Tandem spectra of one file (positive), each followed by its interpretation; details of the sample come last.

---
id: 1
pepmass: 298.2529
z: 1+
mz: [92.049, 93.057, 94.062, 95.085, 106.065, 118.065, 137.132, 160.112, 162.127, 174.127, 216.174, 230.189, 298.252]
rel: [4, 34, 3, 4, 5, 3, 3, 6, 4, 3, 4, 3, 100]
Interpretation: C21H32N+; most likely C21H31N as [M+H]+. No structure assigned. Confidence 0.93. Retention time: 10.2 min.
Peaks:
298.252 precursor
230.189 C16H24N+ (loss of C5H8)
216.174 C15H22N+ (loss of C6H10)
174.127 C12H16N+
162.127 C11H16N+
160.112 C11H14N+
118.065 C8H8N+
106.065 C7H8N+
95.085 C7H11+
92.049 C6H6N+
Chance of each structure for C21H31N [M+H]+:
CC(=CCCc1cccnc1)CCC1=C(C)CCCC1(C)C: 17%
CC(C)=CCCC(C)=CCCC(C)=CCCc1cccnc1 (in silico): 16%
none of these: 67%

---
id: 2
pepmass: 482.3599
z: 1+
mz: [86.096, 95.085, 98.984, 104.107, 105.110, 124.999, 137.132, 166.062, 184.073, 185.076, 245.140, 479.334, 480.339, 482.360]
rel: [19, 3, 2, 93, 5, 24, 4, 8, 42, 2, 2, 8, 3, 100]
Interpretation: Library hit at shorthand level: LPC O-16:0 | C24H52NO6P | [M+H]+. Class: ether lysophosphatidylcholine. Retention time: 10.2 min.
Peaks:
482.360 precursor
184.073 C5H15NO4P+
166.062 C5H13NO3P+
124.999 C2H6O4P+
104.107 C5H14NO+
98.984 H4O4P+
86.096 C5H12N+

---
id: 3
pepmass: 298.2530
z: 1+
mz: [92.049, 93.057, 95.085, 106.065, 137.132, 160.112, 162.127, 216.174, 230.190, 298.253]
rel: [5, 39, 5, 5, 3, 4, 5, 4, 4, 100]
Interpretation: C21H32N+; most likely C21H31N as [M+H]+. No structure assigned. Confidence 0.93. Retention time: 10.2 min.
Peaks:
298.253 precursor
230.190 C16H24N+ (loss of C5H8)
216.174 C15H22N+ (loss of C6H10)
162.127 C11H16N+
160.112 C11H14N+
106.065 C7H8N+
95.085 C7H11+
92.049 C6H6N+
Chance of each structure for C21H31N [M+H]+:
CC(=CCCc1cccnc1)CCC1=C(C)CCCC1(C)C: 17%
CC(C)=CCCC(C)=CCCC(C)=CCCc1cccnc1 (in silico): 16%
none of these: 67%

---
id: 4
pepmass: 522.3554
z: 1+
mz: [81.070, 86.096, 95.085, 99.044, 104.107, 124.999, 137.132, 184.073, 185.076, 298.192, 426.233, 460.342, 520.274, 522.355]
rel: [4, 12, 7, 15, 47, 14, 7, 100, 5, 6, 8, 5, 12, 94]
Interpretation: lysophosphatidylcholine; LPC 18:1; C26H52NO7P; [M+H]+. The chain is known only by its carbons and double bonds. Retention time: 10.3 min.
Peaks:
522.355 precursor
184.073 C5H15NO4P+
124.999 C2H6O4P+
104.107 C5H14NO+
99.044 C5H7O2+
95.085 C7H11+
86.096 C5H12N+

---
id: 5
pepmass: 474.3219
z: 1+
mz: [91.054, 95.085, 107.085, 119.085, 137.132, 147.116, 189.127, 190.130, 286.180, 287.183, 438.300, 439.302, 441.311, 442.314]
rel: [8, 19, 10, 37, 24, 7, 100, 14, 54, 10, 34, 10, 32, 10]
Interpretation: Ion formula C28H44NO5+; adduct and structure open. Confidence 0.95. Retention time: 10.3 min.
Peaks:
438.300 C28H40NO3+ (loss of 2 H2O)
286.180 C18H24NO2+
189.127 C13H17O+
147.116 C11H15+
119.085 C9H11+
107.085 C8H11+
95.085 C7H11+
91.054 C7H7+

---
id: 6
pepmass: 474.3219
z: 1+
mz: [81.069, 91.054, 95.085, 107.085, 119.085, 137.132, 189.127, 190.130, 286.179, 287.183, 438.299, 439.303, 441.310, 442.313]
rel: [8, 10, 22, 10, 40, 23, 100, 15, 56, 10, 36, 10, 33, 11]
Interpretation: Ion formula C28H44NO5+; adduct and structure open. Confidence 0.95. Retention time: 10.3 min.
Peaks:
438.299 C28H40NO3+ (loss of 2 H2O)
286.179 C18H24NO2+
189.127 C13H17O+
119.085 C9H11+
107.085 C8H11+
95.085 C7H11+
91.054 C7H7+
81.069 C6H9+

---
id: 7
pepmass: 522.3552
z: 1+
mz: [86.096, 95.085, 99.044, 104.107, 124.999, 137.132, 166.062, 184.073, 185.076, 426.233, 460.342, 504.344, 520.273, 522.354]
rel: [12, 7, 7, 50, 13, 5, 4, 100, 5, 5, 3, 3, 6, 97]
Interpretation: Fragments are those of a lysophosphatidylcholine. Mass fits LPC 18:1, C26H52NO7P, as [M+H]+. Retention time: 10.3 min.
Peaks:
522.354 precursor
184.073 C5H15NO4P+
124.999 C2H6O4P+
104.107 C5H14NO+
99.044 C5H7O2+
95.085 C7H11+
86.096 C5H12N+

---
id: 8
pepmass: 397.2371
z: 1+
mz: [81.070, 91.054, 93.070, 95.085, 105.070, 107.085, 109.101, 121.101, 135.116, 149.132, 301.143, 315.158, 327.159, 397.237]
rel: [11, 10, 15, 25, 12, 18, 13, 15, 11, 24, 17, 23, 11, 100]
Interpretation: Best ion formula, uncertain: C25H33O4+. Confidence 0.65. Retention time: 10.4 min.
Peaks:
397.237 precursor
327.159 C20H23O4+ (loss of C5H10)
315.158 C19H23O4+ (loss of C6H10)
301.143 C18H21O4+ (loss of C7H12)
149.132 C11H17+
135.116 C10H15+
109.101 C8H13+
107.085 C8H11+
105.070 C8H9+
95.085 C7H11+
93.070 C7H9+
91.054 C7H7+
81.070 C6H9+

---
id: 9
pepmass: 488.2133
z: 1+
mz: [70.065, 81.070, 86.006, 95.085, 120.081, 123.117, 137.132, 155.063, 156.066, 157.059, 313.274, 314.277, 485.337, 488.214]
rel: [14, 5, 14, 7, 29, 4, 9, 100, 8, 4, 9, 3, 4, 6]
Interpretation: C26H35ClN3O2S+; most likely C26H34ClN3O2S as [M+H]+. No structure assigned. Class: Carboxylic acids and derivatives. Confidence 0.74. Retention time: 10.4 min.
Peaks:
488.214 precursor
120.081 C8H10N+
95.085 C7H11+
86.006 C3H4NS+
81.070 C6H9+
70.065 C4H8N+

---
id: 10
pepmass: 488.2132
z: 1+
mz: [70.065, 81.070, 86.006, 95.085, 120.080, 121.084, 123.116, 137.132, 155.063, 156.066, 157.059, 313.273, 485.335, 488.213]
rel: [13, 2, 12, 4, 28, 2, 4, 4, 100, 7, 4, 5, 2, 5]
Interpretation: C26H35ClN3O2S+; most likely C26H34ClN3O2S as [M+H]+. No structure assigned. Confidence 0.75. Retention time: 10.4 min.
Peaks:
488.213 precursor
120.080 C8H10N+
95.085 C7H11+
86.006 C3H4NS+
70.065 C4H8N+

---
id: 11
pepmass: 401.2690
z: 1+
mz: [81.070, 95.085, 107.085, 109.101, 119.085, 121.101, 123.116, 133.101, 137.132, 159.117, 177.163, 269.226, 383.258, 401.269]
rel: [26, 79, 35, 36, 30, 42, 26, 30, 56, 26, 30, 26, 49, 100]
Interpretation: Ion formula C25H37O4+; adduct and structure open. Confidence 0.99. Retention time: 10.6 min.
Peaks:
401.269 precursor
383.258 C25H35O3+ (loss of H2O)
269.226 C20H29+
177.163 C13H21+
159.117 C12H15+
133.101 C10H13+
119.085 C9H11+
109.101 C8H13+
107.085 C8H11+
95.085 C7H11+
81.070 C6H9+

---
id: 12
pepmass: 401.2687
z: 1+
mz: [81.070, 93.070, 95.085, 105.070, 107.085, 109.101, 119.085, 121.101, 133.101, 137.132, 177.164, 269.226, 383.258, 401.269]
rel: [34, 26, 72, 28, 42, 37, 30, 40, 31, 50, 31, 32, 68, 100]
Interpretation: Ion formula C25H37O4+; adduct and structure open. Confidence 1.00. Retention time: 10.6 min.
Peaks:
401.269 precursor
383.258 C25H35O3+ (loss of H2O)
269.226 C20H29+
177.164 C13H21+
133.101 C10H13+
119.085 C9H11+
109.101 C8H13+
107.085 C8H11+
105.070 C8H9+
95.085 C7H11+
93.070 C7H9+
81.070 C6H9+

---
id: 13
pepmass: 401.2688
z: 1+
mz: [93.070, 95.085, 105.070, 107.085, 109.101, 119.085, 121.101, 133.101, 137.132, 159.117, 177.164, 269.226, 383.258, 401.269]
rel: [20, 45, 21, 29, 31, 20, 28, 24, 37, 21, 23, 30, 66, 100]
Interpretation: Ion formula C25H37O4+; adduct and structure open. Confidence 1.00. Retention time: 10.7 min.
Peaks:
401.269 precursor
383.258 C25H35O3+ (loss of H2O)
269.226 C20H29+
177.164 C13H21+
159.117 C12H15+
133.101 C10H13+
119.085 C9H11+
109.101 C8H13+
107.085 C8H11+
105.070 C8H9+
95.085 C7H11+
93.070 C7H9+

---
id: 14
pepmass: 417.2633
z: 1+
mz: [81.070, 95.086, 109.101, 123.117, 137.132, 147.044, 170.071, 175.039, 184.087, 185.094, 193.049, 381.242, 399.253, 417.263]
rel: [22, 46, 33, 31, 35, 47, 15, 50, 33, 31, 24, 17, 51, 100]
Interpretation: Ion formula C25H37O5+; adduct and structure open. Confidence 1.00. Retention time: 10.7 min.
Peaks:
417.263 precursor
399.253 C25H35O4+ (loss of H2O)
381.242 C25H33O3+ (loss of 2 H2O)
193.049 C10H9O4+
175.039 C10H7O3+
147.044 C9H7O2+
109.101 C8H13+
95.086 C7H11+
81.070 C6H9+

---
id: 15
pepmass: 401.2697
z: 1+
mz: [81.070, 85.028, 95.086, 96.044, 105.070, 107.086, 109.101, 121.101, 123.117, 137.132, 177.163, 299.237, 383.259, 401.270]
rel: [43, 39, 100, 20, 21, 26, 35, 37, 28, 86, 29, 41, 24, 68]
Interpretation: Ion formula C25H37O4+; adduct and structure open. Class: Prenol lipids. Confidence 0.96. Retention time: 11.2 min.
Peaks:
401.270 precursor
383.259 C25H35O3+ (loss of H2O)
299.237 C21H31O+
177.163 C13H21+
109.101 C8H13+
107.086 C8H11+
105.070 C8H9+
95.086 C7H11+
85.028 C4H5O2+
81.070 C6H9+

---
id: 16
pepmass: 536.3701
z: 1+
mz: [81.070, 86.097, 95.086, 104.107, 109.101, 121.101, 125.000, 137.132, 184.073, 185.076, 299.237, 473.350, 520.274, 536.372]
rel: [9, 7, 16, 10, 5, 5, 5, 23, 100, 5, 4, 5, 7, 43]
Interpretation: Level 3: LPC 19:1 | C27H54NO7P | [M+H]+. Retention time: 11.2 min.
Peaks:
536.372 precursor
184.073 C5H15NO4P+
125.000 C2H6O4P+
109.101 C8H13+
104.107 C5H14NO+
95.086 C7H11+
86.097 C5H12N+
81.070 C6H9+

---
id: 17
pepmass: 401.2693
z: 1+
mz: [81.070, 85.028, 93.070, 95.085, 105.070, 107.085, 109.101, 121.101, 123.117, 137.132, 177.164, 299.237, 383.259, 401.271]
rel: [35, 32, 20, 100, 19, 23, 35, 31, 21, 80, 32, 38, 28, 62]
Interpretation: Ion formula C25H37O4+; adduct and structure open. Confidence 0.96. Retention time: 11.2 min.
Peaks:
401.271 precursor
383.259 C25H35O3+ (loss of H2O)
299.237 C21H31O+
177.164 C13H21+
109.101 C8H13+
107.085 C8H11+
105.070 C8H9+
95.085 C7H11+
93.070 C7H9+
85.028 C4H5O2+
81.070 C6H9+

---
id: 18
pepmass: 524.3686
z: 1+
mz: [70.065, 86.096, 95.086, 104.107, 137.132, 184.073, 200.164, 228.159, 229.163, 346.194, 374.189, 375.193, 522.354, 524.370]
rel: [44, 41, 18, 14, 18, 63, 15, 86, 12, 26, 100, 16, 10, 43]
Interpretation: Fragments are those of a lysophosphatidylcholine. Mass fits LPC 18:0, C26H54NO7P, as [M+H]+. Retention time: 11.2 min.
Peaks:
524.370 precursor
228.159 C12H22NO3+
200.164 C11H22NO2+
184.073 C5H15NO4P+
104.107 C5H14NO+
95.086 C7H11+
86.096 C5H12N+
70.065 C4H8N+

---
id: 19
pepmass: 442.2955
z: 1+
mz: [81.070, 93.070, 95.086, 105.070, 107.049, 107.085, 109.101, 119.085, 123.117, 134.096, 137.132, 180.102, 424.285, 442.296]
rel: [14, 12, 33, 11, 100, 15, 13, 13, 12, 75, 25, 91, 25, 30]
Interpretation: Ion formula C27H40NO4+; adduct and structure open. Confidence 1.00. Retention time: 11.2 min.
Peaks:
442.296 precursor
424.285 C27H38NO3+ (loss of H2O)
180.102 C10H14NO2+
134.096 C9H12N+
119.085 C9H11+
109.101 C8H13+
107.085 C8H11+
107.049 C7H7O+
105.070 C8H9+
95.086 C7H11+
93.070 C7H9+
81.070 C6H9+

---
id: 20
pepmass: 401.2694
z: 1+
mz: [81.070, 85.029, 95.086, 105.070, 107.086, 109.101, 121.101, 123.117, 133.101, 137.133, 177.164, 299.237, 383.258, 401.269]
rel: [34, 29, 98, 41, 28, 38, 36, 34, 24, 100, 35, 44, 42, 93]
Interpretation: Ion formula C25H37O4+; adduct and structure open. Confidence 0.99. Retention time: 11.2 min.
Peaks:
401.269 precursor
383.258 C25H35O3+ (loss of H2O)
299.237 C21H31O+
177.164 C13H21+
133.101 C10H13+
109.101 C8H13+
107.086 C8H11+
105.070 C8H9+
95.086 C7H11+
85.029 C4H5O2+
81.070 C6H9+

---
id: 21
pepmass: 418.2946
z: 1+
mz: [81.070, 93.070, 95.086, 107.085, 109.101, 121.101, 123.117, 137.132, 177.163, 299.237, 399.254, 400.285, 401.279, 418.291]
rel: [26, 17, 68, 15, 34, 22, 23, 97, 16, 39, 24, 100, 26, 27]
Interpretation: Ion formula C25H40NO4+; adduct and structure open. Confidence 0.99. Retention time: 11.2 min.
Peaks:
418.291 precursor
400.285 C25H38NO3+ (loss of H2O)
299.237 C21H31O+
177.163 C13H21+
109.101 C8H13+
107.085 C8H11+
95.086 C7H11+
93.070 C7H9+
81.070 C6H9+

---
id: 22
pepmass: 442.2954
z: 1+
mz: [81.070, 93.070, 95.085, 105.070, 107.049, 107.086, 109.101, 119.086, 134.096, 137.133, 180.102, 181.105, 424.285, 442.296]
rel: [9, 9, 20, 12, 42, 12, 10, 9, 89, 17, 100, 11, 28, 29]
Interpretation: Ion formula C27H40NO4+; adduct and structure open. Class: Macrolide lactams. Confidence 1.00. Retention time: 11.3 min.
Peaks:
442.296 precursor
424.285 C27H38NO3+ (loss of H2O)
180.102 C10H14NO2+
134.096 C9H12N+
119.086 C9H11+
109.101 C8H13+
107.086 C8H11+
107.049 C7H7O+
105.070 C8H9+
95.085 C7H11+
93.070 C7H9+
81.070 C6H9+

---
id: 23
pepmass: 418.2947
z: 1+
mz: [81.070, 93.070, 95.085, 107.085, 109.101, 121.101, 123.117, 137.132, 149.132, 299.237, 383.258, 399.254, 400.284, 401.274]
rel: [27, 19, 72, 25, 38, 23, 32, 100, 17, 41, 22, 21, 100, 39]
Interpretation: Ion formula C25H40NO4+; adduct and structure open. Confidence 0.99. Retention time: 11.3 min.
Peaks:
400.284 C25H38NO3+ (loss of H2O)
383.258 C25H35O3+ (loss of H2O + NH3)
299.237 C21H31O+
149.132 C11H17+
109.101 C8H13+
107.085 C8H11+
95.085 C7H11+
93.070 C7H9+
81.070 C6H9+

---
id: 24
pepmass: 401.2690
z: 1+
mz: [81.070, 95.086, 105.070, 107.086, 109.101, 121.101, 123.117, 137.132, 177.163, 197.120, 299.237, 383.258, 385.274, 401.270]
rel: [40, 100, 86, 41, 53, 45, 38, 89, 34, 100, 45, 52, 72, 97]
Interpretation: Ion formula C25H37O4+; adduct and structure open. Confidence 0.99. Retention time: 11.4 min.
Peaks:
401.270 precursor
383.258 C25H35O3+ (loss of H2O)
299.237 C21H31O+
177.163 C13H21+
109.101 C8H13+
107.086 C8H11+
105.070 C8H9+
95.086 C7H11+
81.070 C6H9+

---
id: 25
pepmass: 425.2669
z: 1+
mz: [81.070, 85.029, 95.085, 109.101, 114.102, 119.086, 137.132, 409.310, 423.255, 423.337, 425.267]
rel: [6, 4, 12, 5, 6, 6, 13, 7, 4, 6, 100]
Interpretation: Ion formula C25H38NaO4+; adduct and structure open. Another ion of the same compound would help confirm this. Confidence 0.96. Retention time: 11.4 min.
Peaks:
425.267 precursor
119.086 C9H11+
109.101 C8H13+
95.085 C7H11+
85.029 C4H5O2+
81.070 C6H9+

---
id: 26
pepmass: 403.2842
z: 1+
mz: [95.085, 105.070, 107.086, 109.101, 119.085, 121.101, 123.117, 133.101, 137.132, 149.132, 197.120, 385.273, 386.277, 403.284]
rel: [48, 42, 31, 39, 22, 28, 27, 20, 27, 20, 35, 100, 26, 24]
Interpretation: Ion formula C25H39O4+; adduct and structure open. Confidence 1.00. Retention time: 11.5 min.
Peaks:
403.284 precursor
385.273 C25H37O3+ (loss of H2O)
149.132 C11H17+
133.101 C10H13+
119.085 C9H11+
109.101 C8H13+
107.086 C8H11+
105.070 C8H9+
95.085 C7H11+

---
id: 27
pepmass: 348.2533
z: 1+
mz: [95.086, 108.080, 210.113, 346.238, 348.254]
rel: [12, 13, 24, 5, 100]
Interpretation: Ion formula C21H34NO3+; adduct and structure open. Confidence 0.94. Retention time: 11.5 min.
Peaks:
348.254 precursor
210.113 C11H16NO3+
108.080 C7H10N+
95.086 C7H11+

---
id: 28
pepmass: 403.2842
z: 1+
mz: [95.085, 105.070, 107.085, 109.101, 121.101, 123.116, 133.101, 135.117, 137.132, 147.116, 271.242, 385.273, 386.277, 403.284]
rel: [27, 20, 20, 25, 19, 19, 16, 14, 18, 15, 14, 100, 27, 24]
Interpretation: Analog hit: Deoxycholic acid | CC(CCC(=O)O)C1CCC2C3CCC4CC(O)CCC4(C)C3CC(O)C12C | [M+H-H2O]+ | delta +27.9949 | +CO. Ion formula C25H39O4+. The link is tentative. Retention time: 11.5 min.
Peaks:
403.284 precursor
385.273 C25H37O3+ (loss of H2O)
147.116 C11H15+
135.117 C10H15+
133.101 C10H13+
109.101 C8H13+
107.085 C8H11+
105.070 C8H9+
95.085 C7H11+

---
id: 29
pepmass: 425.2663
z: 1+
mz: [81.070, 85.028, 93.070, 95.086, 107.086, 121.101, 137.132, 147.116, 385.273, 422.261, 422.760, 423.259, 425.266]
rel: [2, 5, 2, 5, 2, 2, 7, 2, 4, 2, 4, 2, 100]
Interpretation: Ion formula C25H38NaO4+; adduct and structure open. Another ion of the same compound would help confirm this. Confidence 0.96. Retention time: 11.5 min.
Peaks:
147.116 C11H15+
107.086 C8H11+
95.086 C7H11+
93.070 C7H9+
85.028 C4H5O2+
81.070 C6H9+

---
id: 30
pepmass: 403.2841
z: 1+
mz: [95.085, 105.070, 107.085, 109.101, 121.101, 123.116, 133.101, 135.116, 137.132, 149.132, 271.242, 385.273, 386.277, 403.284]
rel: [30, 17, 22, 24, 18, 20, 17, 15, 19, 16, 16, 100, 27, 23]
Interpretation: Level 3: related to the [M+H-H2O]+ ion of Deoxycholic acid, CC(CCC(=O)O)C1CCC2C3CCC4CC(O)CCC4(C)C3CC(O)C12C, with +CO (+27.9949 Da). Ion formula C25H39O4+. The formula is firmer than the structure. Retention time: 11.5 min.
Peaks:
403.284 precursor
385.273 C25H37O3+ (loss of H2O)
149.132 C11H17+
135.116 C10H15+
133.101 C10H13+
109.101 C8H13+
107.085 C8H11+
105.070 C8H9+
95.085 C7H11+

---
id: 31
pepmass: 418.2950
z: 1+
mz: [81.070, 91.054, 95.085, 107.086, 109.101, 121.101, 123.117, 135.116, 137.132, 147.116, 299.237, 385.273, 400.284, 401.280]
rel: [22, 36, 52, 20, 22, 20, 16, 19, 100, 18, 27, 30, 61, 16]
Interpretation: Ion formula C25H40NO4+; adduct and structure open. Confidence 0.99. Retention time: 11.6 min.
Peaks:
400.284 C25H38NO3+ (loss of H2O)
299.237 C21H31O+
147.116 C11H15+
135.116 C10H15+
109.101 C8H13+
107.086 C8H11+
95.085 C7H11+
91.054 C7H7+
81.070 C6H9+

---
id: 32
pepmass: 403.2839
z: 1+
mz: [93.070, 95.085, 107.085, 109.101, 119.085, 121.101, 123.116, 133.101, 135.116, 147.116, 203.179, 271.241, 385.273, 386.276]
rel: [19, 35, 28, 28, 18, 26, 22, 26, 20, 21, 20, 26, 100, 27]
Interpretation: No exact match. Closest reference: Deoxycholic acid, CC(CCC(=O)O)C1CCC2C3CCC4CC(O)CCC4(C)C3CC(O)C12C ([M+H-H2O]+ 375.2894), shifted by +27.9949 (+CO). That gives C25H39O4+. The link is tentative. Retention time: 11.6 min.
Peaks:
385.273 C25H37O3+ (loss of H2O)
203.179 C15H23+
147.116 C11H15+
135.116 C10H15+
133.101 C10H13+
119.085 C9H11+
109.101 C8H13+
107.085 C8H11+
95.085 C7H11+
93.070 C7H9+

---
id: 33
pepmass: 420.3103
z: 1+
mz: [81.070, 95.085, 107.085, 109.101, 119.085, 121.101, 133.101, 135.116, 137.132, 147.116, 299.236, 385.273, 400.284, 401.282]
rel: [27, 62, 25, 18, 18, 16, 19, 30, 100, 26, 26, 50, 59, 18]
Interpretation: Ion formula C25H42NO4+; adduct and structure open. Confidence 1.00. Retention time: 11.6 min.
Peaks:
385.273 C25H37O3+ (loss of H2O + NH3)
299.236 C21H31O+
147.116 C11H15+
135.116 C10H15+
133.101 C10H13+
119.085 C9H11+
109.101 C8H13+
107.085 C8H11+
95.085 C7H11+
81.070 C6H9+

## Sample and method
Organism: Dictyonella (sponge)
Sample: material: frozen sponge tissue; method: C18 reversed phase, positive ESI, Bruker ImpactII Qq-TOF; setting: Solomon Islands; extract: dichloromethane-methanol (1:1)
Data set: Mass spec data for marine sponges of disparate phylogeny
